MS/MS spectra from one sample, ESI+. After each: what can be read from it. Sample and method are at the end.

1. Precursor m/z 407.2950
81.070   0.17 <C6H9+>
83.086   0.25 <C6H11+>
93.070   0.12 <C7H9+>
95.086   0.18 <C7H11+>
97.101   0.07 <C7H13+>
105.070   0.08 <C8H9+>
107.086   0.16 <C8H11+>
109.101   0.17 <C8H13+>
119.086   0.07 <C9H11+>
121.102   0.12 <C9H13+>
123.081   0.06 <C8H11O+>
123.117   0.12 <C9H15+>
133.102   0.07
135.117   0.07 <C10H15+>
145.102   0.07 <C11H13+>
149.133   0.06 <C11H17+>
157.102   0.06 <C12H13+>
171.081   0.08 <C12H11O+>
173.096   0.34 <C12H13O+>
175.112   0.06 <C12H15O+>
183.117   0.09 <C14H15+>
199.112   0.37 <C14H15O+>
209.133   0.08 <C16H17+>
213.128   0.06 <C15H17O+>
225.129   0.09
227.143   0.09 <C16H19O+>
237.128   0.20 <C17H17O+>
239.144   0.07 <C17H19O+>
263.143   0.10 <C19H19O+>
264.151   0.06 <C19H20O+•>
265.160   0.27 <C19H21O+>
281.155   0.16 <C19H21O2+>
305.191   0.06 <C22H25O+>
375.291   0.13
389.285   0.32 <C28H37O+ loss of H2O>
407.296   1.00 <C28H39O2+ precursor>
Annotation: The ion is C28H39O2+. Estimated probability 0.97. It comes off at 11.2 min.

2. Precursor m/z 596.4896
81.070   0.03
85.102   0.03
95.086   0.04
101.023   0.02
107.086   0.03
109.101   0.03
119.086   0.11 <C9H11+>
121.102   0.02
123.045   0.03
133.102   0.03
137.097   0.08 <C9H13O+>
151.039   0.35 <C8H7O3+>
151.112   0.05 <C10H15O+>
153.091   0.04
161.096   0.02
169.050   0.17 <C8H9O4+>
179.107   0.45 <C11H15O2+>
207.102   1.00 <C12H15O3+>
209.154   0.21 <C13H21O2+>
225.113   0.38 <C12H17O4+>
477.395   0.38 <C30H53O4+>
Annotation: Ion C35H66NO6+, likely [M+NH4]+ of C35H62O6; structure open. Estimated probability 0.94. It comes off at 11.4 min.

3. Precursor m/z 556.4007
81.070   0.42 <C6H9+>
83.086   0.11 <C6H11+>
84.045   0.83 <C4H6NO+>
85.029   0.26 <C4H5O2+>
89.060   0.15
90.055   0.15 <C3H8NO2+>
93.070   0.24 <C7H9+>
95.086   0.47 <C7H11+>
102.055   0.39 <C4H8NO2+>
105.070   0.26 <C8H9+>
107.086   0.27 <C8H11+>
109.101   0.35 <C8H13+>
119.086   0.17 <C9H11+>
121.065   0.22 <C8H9O+>
121.102   0.24 <C9H13+>
123.117   0.16 <C9H15+>
131.086   0.13 <C10H11+>
133.102   0.13
135.117   0.28 <C10H15+>
145.101   0.52 <C11H13+>
147.117   0.29 <C11H15+>
149.133   0.17 <C11H17+>
157.101   0.27 <C12H13+>
159.117   1.00 <C12H15+>
161.133   0.24 <C12H17+>
171.117   0.15 <C13H15+>
173.133   0.39 <C13H17+>
175.148   0.16 <C13H19+>
201.128   0.23 <C14H17O+>
213.163   0.10 <C16H21+>
302.175   0.20 <C18H24NO3+>
395.332   0.35 <C28H43O+>
437.343   0.46 <C30H45O2+>
455.353   0.23 <C30H47O3+>
538.390   0.16 <C34H52NO4+ loss of H2O>
556.394   0.19
Annotation: The ion is C34H54NO5+. Estimated probability 0.99. It comes off at 11.6 min.

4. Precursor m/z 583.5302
79.055   0.06 <C6H7+>
81.070   0.36 <C6H9+>
83.086   0.31 <C6H11+>
85.101   0.14 <C6H13+>
89.024   0.27 <C3H5O3+>
93.070   0.09 <C7H9+>
95.049   1.00 <C6H7O+>
95.086   0.41 <C7H11+>
97.101   0.30 <C7H13+>
105.070   0.13 <C8H9+>
107.086   0.18 <C8H11+>
109.102   0.32 <C8H13+>
111.117   0.18 <C8H15+>
113.060   0.67 <C6H9O2+>
119.086   0.23 <C9H11+>
121.102   0.11 <C9H13+>
123.117   0.17 <C9H15+>
131.071   0.69 <C6H11O3+>
131.085   0.15 <C10H11+>
133.101   0.09
135.117   0.06 <C10H15+>
137.133   0.07 <C10H17+>
143.086   0.10 <C11H11+>
145.101   0.16 <C11H13+>
147.081   0.11 <C10H11O+>
157.102   0.16 <C12H13+>
157.159   0.06 <C10H21O+>
159.117   0.09 <C12H15+>
161.096   0.08 <C11H13O+>
171.117   0.12 <C13H15+>
173.133   0.15 <C13H17+>
185.133   0.06 <C14H17+>
197.132   0.07 <C15H17+>
417.447   0.14 <C30H57+>
435.457   0.71 <C30H59O+>
453.466   0.13
Annotation: Ion C36H71O5+, likely [M+H]+ of C36H70O5; structure open. Estimated probability 0.84. It comes off at 12.1 min.
Possible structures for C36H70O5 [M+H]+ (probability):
  CC(=O)CCCCCCCCCCCCCCCCCCCCCCCCCCC(C)OC1OC(C)C(O)CC1O (in silico) (0.13)
  other (0.87)

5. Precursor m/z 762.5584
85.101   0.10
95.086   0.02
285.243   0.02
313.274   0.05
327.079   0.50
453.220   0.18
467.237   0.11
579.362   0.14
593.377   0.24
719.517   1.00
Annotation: No confident match or formula. It comes off at 12.1 min.

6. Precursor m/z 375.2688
81.070   0.01 <C6H9+>
83.086   0.01 <C6H11+>
93.070   0.01 <C7H9+>
95.086   0.02 <C7H11+>
105.070   0.01 <C8H9+>
109.101   0.01 <C8H13+>
111.117   0.04 <C8H15+>
141.070   0.01 <C11H9+>
155.086   0.01 <C12H11+>
156.093   0.01
179.087   0.01 <C14H11+>
181.102   0.02 <C14H13+>
193.101   0.01 <C15H13+>
195.117   0.01 <C15H15+>
205.102   0.02 <C16H13+>
207.117   0.02 <C16H15+>
209.133   0.02 <C16H17+>
219.118   0.01 <C17H15+>
221.133   0.04 <C17H17+>
223.149   0.01 <C17H19+>
231.117   0.02 <C18H15+>
232.126   0.02
235.148   0.01 <C18H19+>
236.156   0.01
237.128   0.01 <C17H17O+>
237.165   0.01 <C18H21+>
239.237   0.01
240.240   0.01
245.133   0.02 <C19H17+>
247.149   0.04 <C19H19+>
248.120   0.01
249.128   0.11 <C18H17O+>
263.143   0.03 <C19H19O+>
264.151   0.16 <C19H20O+•>
265.159   0.05 <C19H21O+>
375.269   1.00 <C27H35O+ precursor>
Annotation: Ion formula probably C27H35O+. Estimated probability 0.79. It comes off at 12.2 min.

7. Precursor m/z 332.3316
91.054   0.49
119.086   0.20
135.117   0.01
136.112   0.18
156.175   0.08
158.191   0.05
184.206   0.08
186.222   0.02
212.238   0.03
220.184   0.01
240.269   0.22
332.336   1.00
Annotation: Unassigned. It comes off at 12.6 min.

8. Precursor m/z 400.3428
83.086   0.04
85.029   1.00 <C4H5O2+>
98.984   0.02
101.096   0.03
144.102   0.03
199.074   0.08
200.077   0.05
300.166   0.03
311.295   0.18 <C20H39O2+ loss of C3H7NO2>
341.269   0.06 <C20H37O4+ loss of C3H9N>
400.342   0.54 <C23H46NO4+ precursor>
Annotation: CAR 16:0, C23H45NO4, [M+H]+; acylcarnitine by its class-specific fragments. The spectrum gives chain length, not branching or attachment site. It comes off at 13.0 min.

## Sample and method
Source given for the study: environmental samples
MS platform: Q Exactive
Study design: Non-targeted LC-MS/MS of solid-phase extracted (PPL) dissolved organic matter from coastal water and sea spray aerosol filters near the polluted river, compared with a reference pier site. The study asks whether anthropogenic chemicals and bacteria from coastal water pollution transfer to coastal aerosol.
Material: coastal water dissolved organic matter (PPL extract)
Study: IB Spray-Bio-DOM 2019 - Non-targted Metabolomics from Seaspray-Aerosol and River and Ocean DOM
